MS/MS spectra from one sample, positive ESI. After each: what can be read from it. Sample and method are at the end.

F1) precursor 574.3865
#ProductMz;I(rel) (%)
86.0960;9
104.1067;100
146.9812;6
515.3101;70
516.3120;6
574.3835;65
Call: Likely formula C28H58NO7P ([M+Na]+, ion C28H58NNaO7P+). Likely class: Glycerophospholipids. Confidence 0.98.
Peak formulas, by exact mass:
574.3835 precursor
515.3101 C25H49NaO7P+ loss of C3H9N
146.9812 C2H5NaO4P+
104.1067 C5H14NO+
86.0960 C5H12N+

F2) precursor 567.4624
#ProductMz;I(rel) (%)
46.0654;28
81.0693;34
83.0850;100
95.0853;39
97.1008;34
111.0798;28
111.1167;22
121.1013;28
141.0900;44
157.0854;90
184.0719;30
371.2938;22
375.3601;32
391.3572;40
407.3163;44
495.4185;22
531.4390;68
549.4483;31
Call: Formula only (level 4): C34H62O6, [M+H]+.
Peak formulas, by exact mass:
549.4483 C34H61O5+ loss of H2O
531.4390 C34H59O4+ loss of 2 H2O
495.4185 C34H55O2+ loss of H8O4
407.3163 C25H43O4+
391.3572 C26H47O2+
375.3601 C26H47O+
184.0719 C9H12O4+•
157.0854 C8H13O3+
141.0900 C8H13O2+
121.1013 C9H13+
111.1167 C8H15+
111.0798 C7H11O+
97.1008 C7H13+
95.0853 C7H11+
83.0850 C6H11+
81.0693 C6H9+

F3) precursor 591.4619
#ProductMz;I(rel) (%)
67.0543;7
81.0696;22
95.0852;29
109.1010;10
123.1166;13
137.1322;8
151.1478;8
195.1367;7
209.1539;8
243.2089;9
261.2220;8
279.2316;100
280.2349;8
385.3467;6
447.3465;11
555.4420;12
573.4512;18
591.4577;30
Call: Ion formula probably C36H63O6+. Confidence 0.80.
Peak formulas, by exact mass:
591.4577 precursor
573.4512 C36H61O5+ loss of H2O
555.4420 C36H59O4+ loss of 2 H2O
447.3465 C28H47O4+
385.3467 C27H45O+
279.2316 C18H31O2+
261.2220 C18H29O+
209.1539 C13H21O2+
151.1478 C11H19+
137.1322 C10H17+
123.1166 C9H15+
109.1010 C8H13+
95.0852 C7H11+
81.0696 C6H9+
67.0543 C5H7+

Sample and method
Sample origin: Homo sapiens
Acquired on: 6545 Q-TOF LC/MS
Study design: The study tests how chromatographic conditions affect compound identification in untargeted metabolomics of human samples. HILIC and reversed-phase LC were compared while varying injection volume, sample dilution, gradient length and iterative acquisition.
Sample: dose: 30 uL injection
Study: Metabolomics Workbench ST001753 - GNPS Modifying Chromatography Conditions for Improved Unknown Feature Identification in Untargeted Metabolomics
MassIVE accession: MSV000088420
